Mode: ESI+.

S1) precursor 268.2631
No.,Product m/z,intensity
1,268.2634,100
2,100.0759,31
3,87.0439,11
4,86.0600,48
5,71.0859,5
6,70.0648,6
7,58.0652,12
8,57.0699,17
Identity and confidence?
Composition C17H34NO+; not identified further. Estimated probability 1.00. Eluted at 54 s. CE 50.
Peak formulas, by exact mass: 268.2634 C17H34NO+ precursor | 100.0759 C5H10NO+ | 86.0600 C4H8NO+ | 71.0859 C5H11+ | 70.0648 C4H8N+ | 58.0652 C3H8N+ | 57.0699 C4H9+

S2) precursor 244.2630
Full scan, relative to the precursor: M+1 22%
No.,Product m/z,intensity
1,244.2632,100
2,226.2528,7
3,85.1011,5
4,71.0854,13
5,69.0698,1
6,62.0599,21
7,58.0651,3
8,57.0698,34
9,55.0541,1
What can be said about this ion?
Composition C15H34NO+; not identified further. Estimated probability 1.00. Eluted at 55 s. CE 50.
Peak formulas, by exact mass: 244.2632 C15H34NO+ precursor | 226.2528 C15H32N+ loss of H2O | 85.1011 C6H13+ | 71.0854 C5H11+ | 62.0599 C2H8NO+ | 58.0651 C3H8N+ | 57.0698 C4H9+

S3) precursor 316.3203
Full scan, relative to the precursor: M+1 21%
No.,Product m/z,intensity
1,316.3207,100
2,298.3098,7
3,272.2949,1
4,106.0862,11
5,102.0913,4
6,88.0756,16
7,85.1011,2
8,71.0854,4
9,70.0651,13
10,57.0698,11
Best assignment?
Composition C19H42NO2+; not identified further. Estimated probability 1.00. Eluted at 56 s. CE 50.
Peak formulas, by exact mass: 316.3207 C19H42NO2+ precursor | 298.3098 C19H40NO+ loss of H2O | 272.2949 C17H38NO+ loss of C2H4O | 85.1011 C6H13+ | 71.0854 C5H11+ | 57.0698 C4H9+

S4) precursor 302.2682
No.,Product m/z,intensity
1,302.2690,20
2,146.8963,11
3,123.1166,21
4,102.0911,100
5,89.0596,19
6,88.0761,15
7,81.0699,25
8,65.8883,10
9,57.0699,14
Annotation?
Tentative composition C17H36NO3+. Estimated probability 0.71. Eluted at 56 s. CE 50.
Peak formulas, by exact mass: 302.2690 C17H36NO3+ precursor | 123.1166 C9H15+ | 102.0911 C5H12NO+ | 88.0761 C4H10NO+ | 81.0699 C6H9+ | 57.0699 C4H9+

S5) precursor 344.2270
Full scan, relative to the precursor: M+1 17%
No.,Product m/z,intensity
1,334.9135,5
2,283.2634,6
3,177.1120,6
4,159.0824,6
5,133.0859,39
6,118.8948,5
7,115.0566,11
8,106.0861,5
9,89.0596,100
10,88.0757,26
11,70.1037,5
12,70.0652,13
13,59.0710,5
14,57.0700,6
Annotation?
Composition C14H34NO8+; not identified further. Class: Organooxygen compounds. Estimated probability 1.00. Eluted at 57 s. CE 50.
Peak formulas, by exact mass: 177.1120 C8H17O4+ | 133.0859 C6H13O3+ | 89.0596 C4H9O2+ | 57.0700 C4H9+

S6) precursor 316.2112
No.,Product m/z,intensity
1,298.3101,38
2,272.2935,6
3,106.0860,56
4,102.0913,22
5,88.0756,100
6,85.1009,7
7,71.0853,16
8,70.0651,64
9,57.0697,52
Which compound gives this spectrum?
Composition C16H30NO5+; not identified further. Estimated probability 0.99. Eluted at 57 s. CE 50.
Peak formulas, by exact mass: 85.1009 C6H13+ | 71.0853 C5H11+ | 57.0697 C4H9+

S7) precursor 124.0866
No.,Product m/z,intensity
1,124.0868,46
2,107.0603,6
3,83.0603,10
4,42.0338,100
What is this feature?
Ion C6H10N3+, likely [M+H]+ of C6H9N3; structure open. Estimated probability 0.99. Eluted at 72 s. CE 50.
Chance of each structure for C6H9N3 [M+H]+: 2,4,6-trimethyl-1,3,5-triazine, Cc1nc(C)nc(C)n1, p=6% | 3,3'-Iminobispropanenitrile, N#CCCNCCC#N, p=6% | 2,5-dimethylpyrimidin-4-amine, Cc1ncc(C)c(N)n1, p=3% | not listed, p=85%
Peak formulas, by exact mass: 124.0868 C6H10N3+ precursor | 107.0603 C6H7N2+ loss of NH3 | 83.0603 C4H7N2+ loss of C2H3N | 42.0338 C2H4N+ loss of C4H6N2

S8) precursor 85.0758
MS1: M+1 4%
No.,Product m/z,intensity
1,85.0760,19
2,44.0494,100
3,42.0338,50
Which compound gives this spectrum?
Composition C4H9N2+; not identified further. Estimated probability 0.98. Eluted at 77 s. CE 50.
Peak formulas, by exact mass: 85.0760 C4H9N2+ precursor | 44.0494 C2H6N+ loss of C2H3N | 42.0338 C2H4N+ loss of C2H5N

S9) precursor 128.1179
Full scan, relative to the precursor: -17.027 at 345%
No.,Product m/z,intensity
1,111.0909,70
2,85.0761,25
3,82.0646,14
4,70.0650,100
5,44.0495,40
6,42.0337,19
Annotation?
Composition C6H14N3+; not identified further. Estimated probability 1.00. Eluted at 80 s. CE 50.
Peak formulas, by exact mass: 111.0909 C6H11N2+ loss of NH3 | 85.0761 C4H9N2+ loss of C2H5N | 82.0646 C5H8N+ loss of CH6N2 | 70.0650 C4H8N+ loss of C2H6N2 | 44.0495 C2H6N+ loss of C4H8N2 | 42.0337 C2H4N+ loss of C4H10N2

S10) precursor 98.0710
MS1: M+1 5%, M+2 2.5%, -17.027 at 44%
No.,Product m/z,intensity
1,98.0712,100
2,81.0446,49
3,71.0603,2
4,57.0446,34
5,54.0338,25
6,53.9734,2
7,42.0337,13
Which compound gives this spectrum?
Composition C4H8N3+; not identified further. Estimated probability 1.00. Eluted at 84 s. CE 50.
Peak formulas, by exact mass: 98.0712 C4H8N3+ precursor | 81.0446 C4H5N2+ loss of NH3 | 71.0603 C3H7N2+ loss of HCN | 57.0446 C2H5N2+ loss of C2H3N | 54.0338 C3H4N+ loss of CH4N2 | 42.0337 C2H4N+ loss of C2H4N2

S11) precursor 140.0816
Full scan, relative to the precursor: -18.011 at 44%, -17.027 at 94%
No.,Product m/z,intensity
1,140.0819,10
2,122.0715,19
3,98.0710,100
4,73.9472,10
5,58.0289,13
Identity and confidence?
Ion C6H10N3O+, likely [M+H]+ of C6H9N3O; structure open. Estimated probability 0.97. Eluted at 85 s. CE 50.
Chance of each structure for C6H9N3O [M+H]+: 4-Amino-5-hydroxymethyl-2-methylpyrimidine, Cc1ncc(CO)c(=N)[nH]1, p=13% | not listed, p=87%
Peak formulas, by exact mass: 140.0819 C6H10N3O+ precursor | 122.0715 C6H8N3+ loss of H2O | 98.0710 C4H8N3+ loss of C2H2O | 58.0289 C2H4NO+ loss of C4H6N2

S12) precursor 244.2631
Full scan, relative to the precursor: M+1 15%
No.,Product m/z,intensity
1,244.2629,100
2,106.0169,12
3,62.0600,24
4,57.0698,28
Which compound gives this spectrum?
Composition C15H34NO+; not identified further. Estimated probability 1.00. Eluted at 87 s. CE 50.
Chance of each structure for C15H33NO [M+H]+: laurixamine, CCCCCCCCCCCCOCCCN, p=25% | 2-(11-methyldodecoxy)ethanamine, CC(C)CCCCCCCCCCOCCN, p=3% | not listed, p=72%
Peak formulas, by exact mass: 244.2629 C15H34NO+ precursor | 62.0600 C2H8NO+ | 57.0698 C4H9+

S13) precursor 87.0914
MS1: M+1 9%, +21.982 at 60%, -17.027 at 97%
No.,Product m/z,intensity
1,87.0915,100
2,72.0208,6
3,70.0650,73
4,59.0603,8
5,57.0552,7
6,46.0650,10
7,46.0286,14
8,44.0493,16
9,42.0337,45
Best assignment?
Ion C4H11N2+, likely [M+H]+ of C4H10N2; structure open. Estimated probability 0.98. Eluted at 87 s. CE 50.
Chance of each structure for C4H10N2 [M+H]+: N'-ethylethene-1,2-diamine, CCNC=CN, p=8% | Piperazine, C1CNCCN1, p=8% | N'-ethylethanimidamide, CCN=C(C)N, p=4% | not listed, p=80%
Peak formulas, by exact mass: 87.0915 C4H11N2+ precursor | 70.0650 C4H8N+ loss of NH3 | 59.0603 C2H7N2+ loss of C2H4 | 46.0650 C2H8N+ loss of C2H3N | 44.0493 C2H6N+ loss of C2H5N | 42.0337 C2H4N+ loss of C2H7N

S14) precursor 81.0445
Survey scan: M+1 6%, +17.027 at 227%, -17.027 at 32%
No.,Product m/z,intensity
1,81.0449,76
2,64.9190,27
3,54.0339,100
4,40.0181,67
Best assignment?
Composition C4H5N2+; not identified further. Estimated probability 0.95. Eluted at 89 s. CE 50.
Peak formulas, by exact mass: 81.0449 C4H5N2+ precursor | 54.0339 C3H4N+ loss of HCN | 40.0181 C2H2N+ loss of C2H3N

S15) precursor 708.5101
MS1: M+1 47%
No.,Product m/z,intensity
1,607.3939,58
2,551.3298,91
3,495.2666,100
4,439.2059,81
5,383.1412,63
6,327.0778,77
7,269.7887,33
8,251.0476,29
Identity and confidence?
Unknown. Eluted at 104 s. CE 50.

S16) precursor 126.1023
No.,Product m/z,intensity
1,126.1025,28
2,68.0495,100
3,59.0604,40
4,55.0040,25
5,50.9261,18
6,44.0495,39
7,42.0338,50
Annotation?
Ion C6H12N3+, likely [M+H]+ of C6H11N3; structure open. Estimated probability 0.96. Eluted at 109 s. CE 50.
Peak formulas, by exact mass: 126.1025 C6H12N3+ precursor | 68.0495 C4H6N+ loss of C2H6N2 | 59.0604 C2H7N2+ loss of C4H5N | 44.0495 C2H6N+ loss of C4H6N2 | 42.0338 C2H4N+ loss of C4H8N2

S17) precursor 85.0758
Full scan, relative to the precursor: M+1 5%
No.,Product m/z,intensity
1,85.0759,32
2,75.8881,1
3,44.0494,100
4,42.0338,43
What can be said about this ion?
Composition C4H9N2+; not identified further. Estimated probability 0.98. Eluted at 118 s. CE 50.
Peak formulas, by exact mass: 85.0759 C4H9N2+ precursor | 44.0494 C2H6N+ loss of C2H3N | 42.0338 C2H4N+ loss of C2H5N

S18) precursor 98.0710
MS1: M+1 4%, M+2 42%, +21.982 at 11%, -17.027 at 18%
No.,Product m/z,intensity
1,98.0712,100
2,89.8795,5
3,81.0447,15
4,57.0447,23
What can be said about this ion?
Composition C4H8N3+; not identified further. Estimated probability 0.99. Eluted at 123 s. CE 50.
Peak formulas, by exact mass: 98.0712 C4H8N3+ precursor | 81.0447 C4H5N2+ loss of NH3 | 57.0447 C2H5N2+ loss of C2H3N

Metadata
MS platform: Thermo Orbitrap Exploris 240
Run details: run type: blank
Project: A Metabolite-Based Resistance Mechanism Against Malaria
